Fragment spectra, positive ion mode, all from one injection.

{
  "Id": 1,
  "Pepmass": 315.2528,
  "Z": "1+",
  "peak_list": [[55.0544, 14, "C4H7+"], [57.0701, 10, "C4H9+"], [67.0543, 12, "C5H7+"], [69.0698, 36, "C5H9+"], [79.0541, 14, "C6H7+"], [81.0698, 24, "C6H9+"], [83.0489, 7, "C5H7O+"], [93.0699, 25, "C7H9+"], [95.0854, 13, "C7H11+"], [97.0648, 14, "C6H9O+"], [97.1010, 21, "C7H13+"], [111.1166, 8, "C8H15+"], [121.1011, 56, "C9H13+"], [139.1117, 59, "C9H15O+"], [149.0959, 7, "C10H13O+"], [185.1165, 7, "C10H17O3+"], [203.1277, 100, "C10H19O4+"], [259.1898, 43, "C14H27O4+ loss of C4H8"]]
}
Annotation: Neutral formula C18H34O4 ([M+H]+); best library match Dibutyl sebacate, SMILES CCCCOC(=O)CCCCCCCCC(=O)OCCCC. Compound class: Fatty Acyls. Retention 310 s.

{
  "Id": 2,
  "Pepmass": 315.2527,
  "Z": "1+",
  "peak_list": [[55.0544, 13, "C4H7+"], [57.0700, 6, "C4H9+"], [67.0542, 9, "C5H7+"], [69.0698, 34, "C5H9+"], [79.0541, 12, "C6H7+"], [81.0698, 26, "C6H9+"], [83.0490, 8, "C5H7O+"], [93.0699, 26, "C7H9+"], [95.0854, 15, "C7H11+"], [97.0647, 12, "C6H9O+"], [97.1010, 18, "C7H13+"], [107.0854, 8, "C8H11+"], [111.1165, 7, "C8H15+"], [121.1011, 46, "C9H13+"], [139.1117, 53, "C9H15O+"], [149.0963, 9, "C10H13O+"], [203.1276, 100, "C10H19O4+"], [259.1901, 37, "C14H27O4+ loss of C4H8"]]
}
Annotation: [M+H]+ of Dibutyl sebacate (C18H34O4); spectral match. CCCCOC(=O)CCCCCCCCC(=O)OCCCC. Belongs to Lipids and lipid-like molecules > Fatty Acyls. Retention 313 s.

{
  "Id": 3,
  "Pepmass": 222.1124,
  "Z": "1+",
  "peak_list": [[58.0653, 57, "C3H8N+"], [59.0731, 8], [60.0809, 5, "C3H10N+"], [91.0600, 4], [107.0490, 14, "C7H7O+"], [118.0415, 22, "C8H6O+•"], [119.0491, 52, "C8H7O+"], [131.0321, 3], [135.0439, 33, "C8H7O2+ loss of C4H9NO"], [138.8230, 3], [163.0389, 24, "C9H7O3+ loss of C3H9N"], [178.1223, 33, "C11H16NO+ loss of CO2"], [186.0056, 3], [193.1585, 3], [222.1121, 100, "C12H16NO3+ (precursor)"]]
}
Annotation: Ion formula C12H16NO3+; adduct and structure open. Estimated probability 1.00. Retention 307 s.

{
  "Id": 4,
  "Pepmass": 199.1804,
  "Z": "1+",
  "peak_list": [[55.0545, 5, "C4H7+"], [72.0442, 9, "C3H6NO+"], [74.0963, 100, "C4H12N+"], [83.0854, 11, "C6H11+"], [100.0757, 22, "C5H10NO+ loss of C6H13N"], [199.1805, 30, "C11H23N2O+ (precursor)"]]
}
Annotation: Likely formula C11H22N2O ([M+H]+, ion C11H23N2O+). Likely class: Organic carbonic acids and derivatives. Estimated probability 0.96. Retention 324 s.
Chance of each structure for C11H22N2O [M+H]+: 3-cyclohexyl-1,1-diethylurea, CCN(CC)C(=O)NC1CCCCC1 20%; none of these 80%

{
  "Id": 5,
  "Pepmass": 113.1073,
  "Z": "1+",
  "peak_list": [[56.0497, 5, "C3H6N+ loss of C3H7N"], [68.0496, 8, "C4H6N+ loss of C2H7N"], [69.0335, 6], [70.0651, 78, "C4H8N+ loss of C2H5N"], [81.0572, 5], [96.0807, 100, "C6H10N+ loss of NH3"], [100.8608, 5], [113.1072, 57, "C6H13N2+ (precursor)"]]
}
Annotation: Likely formula C6H12N2 ([M+H]+, ion C6H13N2+). Estimated probability 0.94. Retention 319 s.

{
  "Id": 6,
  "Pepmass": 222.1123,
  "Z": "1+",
  "peak_list": [[58.0653, 70, "C3H8N+"], [59.0730, 11], [60.0807, 3, "C3H10N+"], [91.0628, 3], [107.0490, 11, "C7H7O+"], [118.0410, 13, "C8H6O+•"], [119.0490, 48, "C8H7O+"], [124.0419, 3], [135.0438, 39, "C8H7O2+ loss of C4H9NO"], [163.0387, 21, "C9H7O3+ loss of C3H9N"], [178.1225, 33, "C11H16NO+ loss of CO2"], [222.1120, 100, "C12H16NO3+ (precursor)"]]
}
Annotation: Ion formula C12H16NO3+; adduct and structure open. Estimated probability 1.00. Retention 329 s.

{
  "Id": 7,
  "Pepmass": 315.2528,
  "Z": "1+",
  "peak_list": [[55.0544, 14, "C4H7+"], [67.0542, 12, "C5H7+"], [69.0698, 41, "C5H9+"], [79.0542, 12, "C6H7+"], [81.0698, 25, "C6H9+"], [83.0490, 10, "C5H7O+"], [93.0698, 29, "C7H9+"], [95.0854, 16, "C7H11+"], [97.0649, 12, "C6H9O+"], [97.1010, 16, "C7H13+"], [111.1167, 9, "C8H15+"], [121.1010, 55, "C9H13+"], [139.1115, 62, "C9H15O+"], [149.0960, 9, "C10H13O+"], [157.1224, 8, "C9H17O2+"], [185.1173, 9, "C10H17O3+"], [203.1276, 100, "C10H19O4+"], [259.1902, 45, "C14H27O4+ loss of C4H8"]]
}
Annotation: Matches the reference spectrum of Dibutyl sebacate. Formula C18H34O4, ion [M+H]+, structure CCCCOC(=O)CCCCCCCCC(=O)OCCCC. Compound class: Fatty Acyls. Retention 306 s.

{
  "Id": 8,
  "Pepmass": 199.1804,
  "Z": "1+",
  "peak_list": [[55.0545, 6, "C4H7+"], [72.0443, 11, "C3H6NO+"], [74.0963, 100, "C4H12N+"], [83.0854, 7, "C6H11+"], [100.0755, 32, "C5H10NO+ loss of C6H13N"], [199.1801, 30, "C11H23N2O+ (precursor)"]]
}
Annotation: Likely formula C11H22N2O ([M+H]+, ion C11H23N2O+). Likely class: Organic carbonic acids and derivatives. Estimated probability 0.96. Retention 312 s.
Chance of each structure for C11H22N2O [M+H]+: 3-cyclohexyl-1,1-diethylurea, CCN(CC)C(=O)NC1CCCCC1 20%; none of these 80%

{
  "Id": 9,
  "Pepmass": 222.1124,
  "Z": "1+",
  "peak_list": [[58.0653, 54, "C3H8N+"], [59.0730, 6], [60.0808, 4, "C3H10N+"], [66.0507, 3], [80.8811, 3], [91.0611, 6], [91.0660, 5], [107.0489, 7, "C7H7O+"], [111.9679, 3], [118.0414, 14, "C8H6O+•"], [119.0490, 44, "C8H7O+"], [135.0439, 37, "C8H7O2+ loss of C4H9NO"], [153.9802, 3], [163.0388, 20, "C9H7O3+ loss of C3H9N"], [178.1224, 27, "C11H16NO+ loss of CO2"], [222.1120, 100, "C12H16NO3+ (precursor)"]]
}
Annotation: Ion formula C12H16NO3+; adduct and structure open. Estimated probability 1.00. Retention 314 s.

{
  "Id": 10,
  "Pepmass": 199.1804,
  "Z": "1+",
  "peak_list": [[55.0545, 5, "C4H7+"], [72.0442, 10, "C3H6NO+"], [74.0963, 100, "C4H12N+"], [83.0854, 7, "C6H11+"], [100.0755, 33, "C5H10NO+ loss of C6H13N"], [199.1803, 29, "C11H23N2O+ (precursor)"]]
}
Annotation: Likely formula C11H22N2O ([M+H]+, ion C11H23N2O+). Likely class: Organic carbonic acids and derivatives. Estimated probability 0.96. Retention 329 s.
Chance of each structure for C11H22N2O [M+H]+: 3-cyclohexyl-1,1-diethylurea, CCN(CC)C(=O)NC1CCCCC1 20%; none of these 80%

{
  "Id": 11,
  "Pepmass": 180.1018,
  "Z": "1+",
  "peak_list": [[113.9637, 6], [120.0805, 36, "C8H10N+ loss of C2H4O2"], [121.0647, 9, "C8H9O+ loss of C2H5NO"], [121.0884, 30, "C8H11N+•"], [134.0961, 15, "C9H12N+ loss of CH2O2"], [138.0921, 4, "C8H12NO+ loss of C2H2O"], [156.9460, 5], [180.1018, 100, "C10H14NO2+ (precursor)"]]
}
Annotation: Likely formula C10H13NO2 ([M+H]+, ion C10H14NO2+). Likely class: Pyridines and derivatives. Estimated probability 0.77. Retention 311 s.

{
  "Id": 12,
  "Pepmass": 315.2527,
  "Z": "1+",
  "peak_list": [[55.0545, 12, "C4H7+"], [57.0701, 8, "C4H9+"], [67.0541, 11, "C5H7+"], [69.0698, 36, "C5H9+"], [79.0541, 14, "C6H7+"], [81.0698, 27, "C6H9+"], [93.0698, 23, "C7H9+"], [95.0854, 14, "C7H11+"], [97.0647, 13, "C6H9O+"], [97.1011, 19, "C7H13+"], [111.1164, 8, "C8H15+"], [121.1011, 52, "C9H13+"], [131.0853, 6, "C10H11+"], [139.1116, 56, "C9H15O+"], [149.0960, 7, "C10H13O+"], [203.1276, 100, "C10H19O4+"], [243.1121, 8], [259.1901, 42, "C14H27O4+ loss of C4H8"]]
}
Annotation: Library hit: Dibutyl sebacate; C18H34O4; [M+H]+; CCCCOC(=O)CCCCCCCCC(=O)OCCCC. Compound class: Lipids and lipid-like molecules > Fatty Acyls. Retention 317 s.

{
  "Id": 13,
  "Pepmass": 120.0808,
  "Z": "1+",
  "peak_list": [[50.9544, 3], [93.0695, 6, "C7H9+ loss of HCN"], [103.0541, 38, "C8H7+ loss of NH3"], [107.8934, 3], [120.0807, 100, "C8H10N+ (precursor)"]]
}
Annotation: Ion formula C8H10N+; adduct and structure open. Estimated probability 1.00. Retention 307 s.

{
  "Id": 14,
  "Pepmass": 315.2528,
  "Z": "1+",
  "peak_list": [[55.0544, 16, "C4H7+"], [57.0700, 8, "C4H9+"], [67.0543, 11, "C5H7+"], [69.0698, 40, "C5H9+"], [79.0543, 11, "C6H7+"], [81.0698, 27, "C6H9+"], [83.0488, 8, "C5H7O+"], [93.0698, 25, "C7H9+"], [95.0855, 17, "C7H11+"], [97.0646, 14, "C6H9O+"], [97.1011, 18, "C7H13+"], [107.0853, 8, "C8H11+"], [121.1011, 59, "C9H13+"], [139.1116, 65, "C9H15O+"], [149.0960, 8, "C10H13O+"], [157.1223, 9, "C9H17O2+"], [203.1277, 100, "C10H19O4+"], [259.1904, 39, "C14H27O4+ loss of C4H8"]]
}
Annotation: Putatively Dibutyl sebacate (C18H34O4, [M+H]+): CCCCOC(=O)CCCCCCCCC(=O)OCCCC. Class: Fatty Acyls. Retention 303 s.

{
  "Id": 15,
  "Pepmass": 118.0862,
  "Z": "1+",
  "peak_list": [[58.0629, 1], [58.0652, 9, "C3H8N+ loss of C2H4O2"], [59.0731, 14], [66.0352, 1], [72.0807, 12, "C4H10N+ loss of CH2O2"], [73.9805, 1], [95.0491, 4], [100.1118, 7], [118.0861, 100, "C5H12NO2+ (precursor)"]]
}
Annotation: Ion formula C5H12NO2+; adduct and structure open. Likely class: Carboxylic acids and derivatives. Estimated probability 1.00. Retention 332 s.

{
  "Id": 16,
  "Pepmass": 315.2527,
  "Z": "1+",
  "peak_list": [[55.0545, 13, "C4H7+"], [67.0542, 8, "C5H7+"], [69.0698, 39, "C5H9+"], [79.0542, 12, "C6H7+"], [81.0698, 27, "C6H9+"], [83.0490, 9, "C5H7O+"], [93.0699, 32, "C7H9+"], [95.0854, 13, "C7H11+"], [97.0647, 15, "C6H9O+"], [97.1011, 22, "C7H13+"], [107.0855, 9, "C8H11+"], [111.1165, 9, "C8H15+"], [121.1011, 54, "C9H13+"], [139.1117, 60, "C9H15O+"], [157.1221, 9, "C9H17O2+"], [167.1067, 7, "C10H15O2+"], [203.1277, 100, "C10H19O4+"], [259.1902, 46, "C14H27O4+ loss of C4H8"]]
}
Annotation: [M+H]+ of Dibutyl sebacate (C18H34O4); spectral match. CCCCOC(=O)CCCCCCCCC(=O)OCCCC Isomers are not excluded. Class: Lipids and lipid-like molecules > Fatty Acyls. Retention 320 s.

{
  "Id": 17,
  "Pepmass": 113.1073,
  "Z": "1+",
  "peak_list": [[55.0180, 7], [68.0494, 12, "C4H6N+ loss of C2H7N"], [69.0334, 4], [70.0651, 83, "C4H8N+ loss of C2H5N"], [72.0805, 6, "C4H10N+ loss of C2H3N"], [81.0570, 4], [94.0650, 4], [95.0489, 5], [96.0806, 100, "C6H10N+ loss of NH3"], [113.1073, 51, "C6H13N2+ (precursor)"]]
}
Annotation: Likely formula C6H12N2 ([M+H]+, ion C6H13N2+). Estimated probability 0.94. Retention 315 s.

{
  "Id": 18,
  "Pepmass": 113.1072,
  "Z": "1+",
  "peak_list": [[56.0494, 4, "C3H6N+ loss of C3H7N"], [58.0652, 4, "C3H8N+ loss of C3H5N"], [68.0494, 11, "C4H6N+ loss of C2H7N"], [69.0334, 5], [70.0651, 77, "C4H8N+ loss of C2H5N"], [79.0540, 5], [81.0572, 5], [96.0806, 100, "C6H10N+ loss of NH3"], [113.1072, 46, "C6H13N2+ (precursor)"]]
}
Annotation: Ion formula C6H13N2+; adduct and structure open. Estimated probability 1.00. Retention 305 s.

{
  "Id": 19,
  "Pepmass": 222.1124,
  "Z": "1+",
  "peak_list": [[58.0653, 57, "C3H8N+"], [59.0731, 10], [91.0599, 4], [93.9081, 3], [107.0490, 11, "C7H7O+"], [118.0411, 20, "C8H6O+•"], [119.0490, 47, "C8H7O+"], [135.0440, 43, "C8H7O2+ loss of C4H9NO"], [153.9798, 3], [163.0386, 20, "C9H7O3+ loss of C3H9N"], [178.1226, 35, "C11H16NO+ loss of CO2"], [212.1911, 3], [222.1122, 100, "C12H16NO3+ (precursor)"]]
}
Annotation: Ion formula C12H16NO3+; adduct and structure open. Estimated probability 1.00. Retention 318 s.

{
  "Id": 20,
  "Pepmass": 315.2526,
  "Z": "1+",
  "peak_list": [[55.0543, 14, "C4H7+"], [57.0700, 7, "C4H9+"], [67.0542, 10, "C5H7+"], [69.0699, 34, "C5H9+"], [79.0542, 12, "C6H7+"], [81.0698, 26, "C6H9+"], [83.0490, 7, "C5H7O+"], [93.0698, 27, "C7H9+"], [95.0853, 17, "C7H11+"], [97.0646, 13, "C6H9O+"], [97.1012, 13, "C7H13+"], [107.0853, 7, "C8H11+"], [111.1165, 6, "C8H15+"], [121.1011, 46, "C9H13+"], [139.1116, 57, "C9H15O+"], [185.1166, 6, "C10H17O3+"], [203.1277, 100, "C10H19O4+"], [259.1898, 39, "C14H27O4+ loss of C4H8"]]
}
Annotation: Neutral formula C18H34O4 ([M+H]+); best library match Dibutyl sebacate, SMILES CCCCOC(=O)CCCCCCCCC(=O)OCCCC. Compound class: Fatty Acyls. Retention 331 s.

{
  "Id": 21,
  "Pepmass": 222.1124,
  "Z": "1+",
  "peak_list": [[58.0653, 62, "C3H8N+"], [59.0730, 9], [107.0490, 11, "C7H7O+"], [118.0412, 14, "C8H6O+•"], [119.0491, 45, "C8H7O+"], [135.0440, 31, "C8H7O2+ loss of C4H9NO"], [163.0389, 16, "C9H7O3+ loss of C3H9N"], [178.1228, 28, "C11H16NO+ loss of CO2"], [198.9787, 3], [204.9751, 3], [222.1122, 100, "C12H16NO3+ (precursor)"]]
}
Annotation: Ion formula C12H16NO3+; adduct and structure open. Estimated probability 1.00. Retention 310 s.

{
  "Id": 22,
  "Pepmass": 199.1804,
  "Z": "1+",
  "peak_list": [[55.0544, 4, "C4H7+"], [72.0444, 11, "C3H6NO+"], [74.0963, 100, "C4H12N+"], [83.0850, 6, "C6H11+"], [100.0755, 29, "C5H10NO+ loss of C6H13N"], [117.1023, 5, "C5H13N2O+ loss of C6H10"], [199.1806, 38, "C11H23N2O+ (precursor)"]]
}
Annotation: Likely formula C11H22N2O ([M+H]+, ion C11H23N2O+). Likely class: Organic carbonic acids and derivatives. Estimated probability 0.96. Retention 316 s.
Chance of each structure for C11H22N2O [M+H]+: 3-cyclohexyl-1,1-diethylurea, CCN(CC)C(=O)NC1CCCCC1 20%; none of these 80%

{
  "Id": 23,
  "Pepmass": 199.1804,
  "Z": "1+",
  "peak_list": [[55.0545, 6, "C4H7+"], [72.0443, 11, "C3H6NO+"], [74.0963, 100, "C4H12N+"], [83.0852, 5, "C6H11+"], [100.0755, 31, "C5H10NO+ loss of C6H13N"], [199.1800, 34, "C11H23N2O+ (precursor)"]]
}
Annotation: Likely formula C11H22N2O ([M+H]+, ion C11H23N2O+). Likely class: Organic carbonic acids and derivatives. Estimated probability 0.96. Retention 309 s.
Chance of each structure for C11H22N2O [M+H]+: 3-cyclohexyl-1,1-diethylurea, CCN(CC)C(=O)NC1CCCCC1 20%; none of these 80%

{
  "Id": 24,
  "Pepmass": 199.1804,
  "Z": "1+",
  "peak_list": [[55.0545, 7, "C4H7+"], [72.0444, 9, "C3H6NO+"], [74.0963, 100, "C4H12N+"], [83.0854, 8, "C6H11+"], [100.0757, 28, "C5H10NO+ loss of C6H13N"], [199.1804, 35, "C11H23N2O+ (precursor)"]]
}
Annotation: Likely formula C11H22N2O ([M+H]+, ion C11H23N2O+). Likely class: Organic carbonic acids and derivatives. Estimated probability 0.96. Retention 320 s.
Chance of each structure for C11H22N2O [M+H]+: 3-cyclohexyl-1,1-diethylurea, CCN(CC)C(=O)NC1CCCCC1 20%; none of these 80%

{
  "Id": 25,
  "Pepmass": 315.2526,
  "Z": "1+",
  "peak_list": [[55.0544, 17, "C4H7+"], [67.0542, 12, "C5H7+"], [69.0698, 42, "C5H9+"], [79.0542, 14, "C6H7+"], [81.0698, 29, "C6H9+"], [83.0490, 8, "C5H7O+"], [93.0697, 29, "C7H9+"], [95.0854, 14, "C7H11+"], [97.0646, 12, "C6H9O+"], [97.1011, 27, "C7H13+"], [107.0853, 8, "C8H11+"], [111.1167, 9, "C8H15+"], [121.1011, 57, "C9H13+"], [139.1116, 65, "C9H15O+"], [149.0957, 8, "C10H13O+"], [157.1223, 8, "C9H17O2+"], [203.1275, 100, "C10H19O4+"], [259.1901, 42, "C14H27O4+ loss of C4H8"]]
}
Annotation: [M+H]+, C18H34O4, CCCCOC(=O)CCCCCCCCC(=O)OCCCC, Dibutyl sebacate [level 2]. Belongs to Lipids and lipid-like molecules / Fatty Acyls. Retention 324 s.

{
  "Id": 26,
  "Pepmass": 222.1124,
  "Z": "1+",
  "peak_list": [[58.0653, 55, "C3H8N+"], [59.0731, 7], [60.0809, 3, "C3H10N+"], [91.0599, 4], [107.0489, 9, "C7H7O+"], [118.0338, 3], [118.0414, 14, "C8H6O+•"], [119.0490, 44, "C8H7O+"], [135.0439, 37, "C8H7O2+ loss of C4H9NO"], [163.0387, 19, "C9H7O3+ loss of C3H9N"], [178.1227, 34, "C11H16NO+ loss of CO2"], [222.1119, 100, "C12H16NO3+ (precursor)"]]
}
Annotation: Ion formula C12H16NO3+; adduct and structure open. Estimated probability 1.00. Retention 325 s.

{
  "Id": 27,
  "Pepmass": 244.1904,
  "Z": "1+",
  "peak_list": [[55.0543, 12, "C4H7+"], [57.0700, 5, "C4H9+"], [63.0816, 4], [67.0541, 6, "C5H7+"], [69.0697, 9, "C5H9+"], [81.0698, 16, "C6H9+"], [83.0853, 17, "C6H11+"], [84.0301, 4], [95.0854, 12, "C7H11+"], [107.0854, 16, "C8H11+"], [121.1009, 9, "C9H13+"], [163.1479, 11, "C12H19+ loss of CH7NO3"], [180.1744, 19, "C12H22N+ loss of CH2O2 + H2O"], [226.1798, 100, "C13H24NO2+ loss of H2O"]]
}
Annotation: Likely formula C13H25NO3 ([M+H]+, ion C13H26NO3+). Likely class: Fatty Acyls. Estimated probability 0.95. Retention 328 s.
Chance of each structure for C13H25NO3 [M+H]+: 13-amino-13-oxotridecanoic acid, NC(=O)CCCCCCCCCCCC(=O)O (in silico) 21%; none of these 79%

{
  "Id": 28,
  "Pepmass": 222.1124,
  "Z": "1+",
  "peak_list": [[58.0653, 52, "C3H8N+"], [59.0730, 8], [60.0809, 4, "C3H10N+"], [91.0636, 4], [107.0490, 14, "C7H7O+"], [118.0411, 15, "C8H6O+•"], [119.0490, 44, "C8H7O+"], [135.0439, 34, "C8H7O2+ loss of C4H9NO"], [144.0857, 3], [163.0387, 20, "C9H7O3+ loss of C3H9N"], [178.1222, 30, "C11H16NO+ loss of CO2"], [222.1119, 100, "C12H16NO3+ (precursor)"]]
}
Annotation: Ion formula C12H16NO3+; adduct and structure open. Estimated probability 1.00. Retention 322 s.

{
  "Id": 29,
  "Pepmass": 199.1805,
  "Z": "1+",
  "peak_list": [[55.0543, 6, "C4H7+"], [72.0442, 12, "C3H6NO+"], [74.0963, 100, "C4H12N+"], [83.0854, 10, "C6H11+"], [100.0756, 34, "C5H10NO+ loss of C6H13N"], [199.1803, 35, "C11H23N2O+ (precursor)"]]
}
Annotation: Likely formula C11H22N2O ([M+H]+, ion C11H23N2O+). Likely class: Organic carbonic acids and derivatives. Estimated probability 0.95. Retention 305 s.
Chance of each structure for C11H22N2O [M+H]+: 3-cyclohexyl-1,1-diethylurea, CCN(CC)C(=O)NC1CCCCC1 20%; none of these 80%

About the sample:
Organism: Mus musculus
MS platform: Q Exactive
Sample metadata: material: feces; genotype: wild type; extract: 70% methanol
Study: BAAT knockout mouse metabolome
